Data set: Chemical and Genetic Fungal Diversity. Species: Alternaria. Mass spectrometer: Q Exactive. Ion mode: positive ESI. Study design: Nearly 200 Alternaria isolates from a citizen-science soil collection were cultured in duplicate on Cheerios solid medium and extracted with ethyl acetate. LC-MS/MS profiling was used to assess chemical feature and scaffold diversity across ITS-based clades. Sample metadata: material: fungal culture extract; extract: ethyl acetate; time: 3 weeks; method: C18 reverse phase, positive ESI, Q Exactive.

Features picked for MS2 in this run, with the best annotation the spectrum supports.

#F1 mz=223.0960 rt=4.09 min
223.096 = 100 C12H15O4+ (precursor); 163.075 = 67 C10H11O2+ loss of C2H4O2; 181.085 = 40 C10H13O3+ loss of C2H2O; 183.101 = 38; 117.070 = 21 C9H9+; 145.064 = 12 C10H9O+ loss of C2H6O3; 111.044 = 12 C6H7O2+; 135.080 = 10 C9H11O+ loss of C3H4O3; 107.085 = 7 C8H11+; 164.078 = 4; 121.064 = 4 C8H9O+; 93.070 = 4 C7H9+; 91.054 = 4 C7H7+; 115.054 = 3 C9H7+; 79.054 = 3 C6H7+; 182.089 = 3; 97.028 = 3 C5H5O2+; 55.018 = 3 C3H3O+; 119.085 = 2; 205.085 = 2; 123.044 = 2; 153.091 = 2; 105.070 = 1; 107.049 = 1
Interpretation: Composition C12H15O4+; not identified further.

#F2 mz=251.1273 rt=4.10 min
179.070 = 100 C10H11O3+ loss of C4H8O; 197.080 = 92 C10H13O4+ loss of C4H6; 151.039 = 46 C8H7O3+; 251.127 = 22 C14H19O4+ (precursor); 99.044 = 16 C5H7O2+; 57.034 = 13 C3H5O+; 153.091 = 12 C9H13O2+ loss of C5H6O2; 211.096 = 10 C11H15O4+ loss of C3H4; 209.117 = 10 C12H17O3+ loss of C2H2O; 137.059 = 9 C8H9O2+; 233.080 = 8; 191.069 = 6 C11H11O3+ loss of C3H8O; 139.039 = 6 C7H7O3+; 191.106 = 6 C12H15O2+ loss of C2H4O2; 151.075 = 5 C9H11O2+; 198.084 = 5; 180.073 = 5; 205.086 = 5 C12H13O3+ loss of C2H6O; 115.075 = 5 C6H11O2+; 123.044 = 5 C7H7O2+; 161.059 = 4 C10H9O2+ loss of C4H10O2; 233.116 = 4 C14H17O3+ loss of H2O; 117.054 = 4; 95.085 = 4; 133.065 = 3; 205.121 = 3; 81.070 = 3; 163.075 = 3; 105.070 = 3; 177.091 = 3; 111.080 = 3; 189.091 = 3; 145.101 = 3; 125.060 = 3; 83.049 = 3; 181.085 = 3
Interpretation: C14H19O4+; most likely C14H18O4 as [M+H]+. No structure assigned.

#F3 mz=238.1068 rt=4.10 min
197.080 = 100 C10H13O4+ loss of C2H3N; 138.055 = 88 C7H8NO2+; 198.112 = 58; 238.107 = 55 C12H16NO4+ (precursor); 137.059 = 27 C8H9O2+; 178.086 = 13 C10H12NO2+ loss of C2H4O2; 101.060 = 13 C5H9O2+; 150.091 = 11 C9H12NO+ loss of C3H4O3; 109.065 = 10 C7H9O+; 81.070 = 8 C6H9+; 55.054 = 8 C4H7+; 153.091 = 6 C9H13O2+ loss of C3H3NO2; 198.085 = 5; 83.049 = 5 C5H7O+; 139.058 = 3; 151.075 = 3; 181.085 = 3; 178.121 = 3; 133.065 = 3; 208.109 = 2; 191.106 = 2; 142.049 = 2; 125.023 = 2; 110.060 = 2; 221.080 = 2; 179.070 = 2; 105.070 = 2
Interpretation: Composition C12H16NO4+; not identified further.

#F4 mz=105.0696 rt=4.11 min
105.070 = 100 C8H9+ (precursor); 79.054 = 18 C6H7+ loss of C2H2; 103.054 = 12; 95.049 = 10; 53.039 = 4 C4H5+ loss of C4H4; 65.039 = 4 C5H5+ loss of C3H4; 58.065 = 4; 88.076 = 1
Interpretation: Composition C8H9+; not identified further.

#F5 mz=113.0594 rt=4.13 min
113.059 = 100 C6H9O2+ (precursor); 69.033 = 65 C4H5O+ loss of C2H4O; 96.081 = 11; 71.049 = 8 C4H7O+ loss of C2H2O; 67.054 = 6 C5H7+ loss of CH2O2; 85.065 = 6 C5H9O+ loss of CO; 95.049 = 5 C6H7O+ loss of H2O; 70.065 = 4; 70.029 = 4; 68.049 = 4; 79.054 = 4; 69.070 = 4 C5H9+ loss of CO2; 96.008 = 3; 57.034 = 2; 70.037 = 2; 53.002 = 2
Interpretation: Composition C6H9O2+; not identified further.
Possible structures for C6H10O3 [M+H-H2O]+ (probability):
(Hydroxyethyl)methacrylate, C=C(C)C(=O)OCCO: 0.39
something else: 0.61

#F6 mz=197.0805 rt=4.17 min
197.080 = 100 C10H13O4+ (precursor); 137.059 = 73 C8H9O2+ loss of C2H4O2; 109.065 = 29 C7H9O+ loss of C3H4O3; 81.070 = 26 C6H9+; 133.064 = 9 C9H9O+ loss of CH2O2 + H2O; 151.075 = 8 C9H11O2+ loss of CH2O2; 153.091 = 6 C9H13O2+ loss of CO2; 105.070 = 5 C8H9+ loss of C2H4O4; 125.023 = 4 C6H5O3+ loss of C4H8O; 138.063 = 3; 95.085 = 3 C7H11+; 142.049 = 3; 123.080 = 3 C8H11O+ loss of C2H2O3; 179.070 = 3 C10H11O3+ loss of H2O; 181.085 = 3; 139.039 = 2; 79.054 = 2; 123.044 = 2; 161.059 = 2; 125.059 = 2; 180.101 = 2; 119.049 = 2; 55.018 = 2; 97.065 = 2; 139.075 = 2; 67.054 = 2
Interpretation: Composition C10H13O4+; not identified further. Co-elutes with F3, which gives this ion as a fragment: possibly formed in the source.

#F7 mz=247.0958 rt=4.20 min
139.039 = 100 C7H7O3+; 247.096 = 60 C14H15O4+ (precursor); 229.125 = 35; 135.044 = 29 C8H7O2+; 83.049 = 25 C5H7O+; 146.117 = 8; 100.112 = 7; 97.010 = 7; 167.088 = 7; 183.030 = 6; 203.106 = 5 C13H15O2+ loss of CO2; 219.099 = 5; 105.070 = 5 C8H9+; 101.005 = 4; 188.106 = 4; 95.085 = 4 C7H11+; 81.070 = 4; 141.037 = 4; 140.042 = 4; 191.106 = 4; 135.116 = 4; 79.054 = 3; 93.070 = 3; 187.148 = 3; 131.085 = 3; 159.116 = 3; 168.092 = 3; 159.080 = 3; 115.058 = 3; 111.044 = 2; 174.025 = 2; 201.129 = 2; 107.049 = 2; 153.055 = 2; 135.080 = 2; 133.101 = 2
Interpretation: Composition C14H15O4+; not identified further.
Possible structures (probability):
COc1cc(-c2c(C)cccc2O)oc(=O)c1C as [M+H]+ (in silico): 0.07
Infectopyrone, COc1cc(C(C)=CC(C)=CC(=O)O)oc(=O)c1C as [M+H-H2O]+: 0.06
COc1cc(=O)oc(C=CC=CC=CC=O)c1C as [M+H]+ (in silico): 0.03
something else: 0.84

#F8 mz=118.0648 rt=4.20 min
118.065 = 100 C8H8N+ (precursor); 91.054 = 53 C7H7+ loss of HCN; 95.049 = 28; 72.081 = 15; 53.039 = 11 C4H5+ loss of C4H3N; 115.054 = 9; 60.044 = 8; 105.044 = 5; 58.065 = 4; 57.070 = 4; 59.073 = 3; 100.112 = 3; 55.054 = 3; 77.039 = 1; 58.073 = 1; 72.044 = 1; 100.076 = 1
Interpretation: Composition C8H8N+; not identified further.

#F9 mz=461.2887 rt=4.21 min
283.168 = 100 C19H23O2+; 443.278 = 96 C27H39O5+ loss of H2O; 461.287 = 94 C27H41O6+ (precursor); 85.065 = 78 C5H9O+; 425.267 = 67 C27H37O4+ loss of 2 H2O; 113.059 = 65 C6H9O2+; 265.158 = 57; 431.200 = 55; 249.106 = 51; 407.257 = 51 C27H35O3+ loss of 3 H2O; 301.179 = 40 C19H25O3+; 295.204 = 34 C21H27O+; 399.174 = 32; 123.080 = 24 C8H11O+; 385.236 = 24 C24H33O4+ loss of C3H8O2; 95.049 = 23 C6H7O+; 67.054 = 23 C5H7+; 267.174 = 21 C19H23O+; 133.101 = 20 C10H13+; 97.065 = 19 C6H9O+; 109.064 = 18 C7H9O+; 223.147 = 18 C17H19+; 313.216 = 17 C21H29O2+; 444.281 = 17; 95.085 = 17 C7H11+; 389.248 = 17; 161.095 = 15 C11H13O+; 71.049 = 15 C4H7O+; 107.086 = 14 C8H11+; 173.095 = 14 C12H13O+; 367.224 = 14; 121.064 = 14 C8H9O+; 125.059 = 13 C7H9O2+; 311.200 = 13 C21H27O2+; 93.070 = 13 C7H9+; 171.116 = 13 C13H15+
Interpretation: Composition C27H41O6+; not identified further.

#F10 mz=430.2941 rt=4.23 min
214.107 = 100 C10H16NO4+; 412.283 = 74 C26H38NO3+ loss of H2O; 125.060 = 73 C7H9O2+; 126.063 = 36; 170.117 = 31 C9H16NO2+; 139.075 = 30 C8H11O2+; 181.086 = 26 C10H13O3+; 182.117 = 23 C10H16NO2+; 182.090 = 21; 163.075 = 20 C10H11O2+; 140.078 = 16; 394.273 = 16 C26H36NO2+ loss of 2 H2O; 57.034 = 15 C3H5O+; 164.078 = 14; 430.294 = 13 C26H40NO4+ (precursor); 413.286 = 13; 358.237 = 12 C22H32NO3+ loss of C4H8O; 340.226 = 12 C22H30NO2+ loss of C4H10O2; 161.132 = 11 C12H17+; 153.054 = 10 C8H9O3+; 196.096 = 8 C10H14NO3+; 97.065 = 8 C6H9O+; 93.070 = 8 C7H9+; 196.133 = 7 C11H18NO2+; 225.163 = 7 C17H21+; 163.148 = 6 C12H19+; 215.110 = 6; 154.058 = 6; 241.132 = 6; 316.226 = 6 C20H30NO2+; 145.101 = 6 C11H13+; 213.163 = 5 C16H21+; 388.282 = 5 C24H38NO3+ loss of C2H2O; 384.289 = 5 C25H38NO2+ loss of CH2O2; 119.085 = 5 C9H11+; 81.070 = 5 C6H9+
Interpretation: Composition C26H40NO4+; not identified further.

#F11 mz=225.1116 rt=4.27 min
123.044 = 100 C7H7O2+; 165.091 = 45 C10H13O2+ loss of C2H4O2; 183.101 = 18 C10H15O3+ loss of C2H2O; 225.112 = 7 C12H17O4+ (precursor); 137.096 = 6 C9H13O+ loss of C3H4O3; 119.085 = 5 C9H11+; 124.047 = 4; 147.080 = 4; 95.049 = 4; 109.101 = 4; 184.105 = 3; 123.080 = 3; 166.094 = 3; 95.085 = 2; 93.070 = 2
Interpretation: C12H17O4+; most likely C12H16O4 as [M+H]+. No structure assigned.

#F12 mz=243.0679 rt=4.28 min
181.085 = 100 C10H13O3+ loss of CH2OS; 155.052 = 79 C8H11OS+ loss of C3H4O3; 139.075 = 47 C8H11O2+; 197.063 = 44 C10H13O2S+ loss of CH2O2; 243.065 = 43; 183.047 = 26 C9H11O2S+ loss of C2H4O2; 165.091 = 22 C10H13O2+ loss of CH2O2S; 95.085 = 21 C7H11+; 225.057 = 20 C11H13O3S+ loss of H2O; 97.028 = 16 C5H5O2+; 123.044 = 13 C7H7O2+; 137.096 = 12 C9H13O+; 87.026 = 10 C4H7S+; 157.049 = 10 C7H9O4+ loss of C4H6S; 187.075 = 10; 135.080 = 9 C9H11O+; 215.070 = 9; 183.101 = 8 C10H15O3+ loss of COS; 93.070 = 8 C7H9+; 169.068 = 8 C9H13OS+ loss of C2H2O3; 182.089 = 6; 163.075 = 5 C10H11O2+ loss of CH4O2S; 67.054 = 5 C5H7+; 121.064 = 5 C8H9O+; 111.080 = 5 C7H11O+; 119.085 = 4 C9H11+; 111.044 = 4 C6H7O2+; 156.056 = 4; 184.051 = 3; 129.055 = 3; 109.065 = 3; 109.101 = 3; 113.005 = 3; 57.034 = 3; 81.070 = 3; 91.054 = 3
Interpretation: Formula only (level 4): C11H14O4S, [M+H]+.
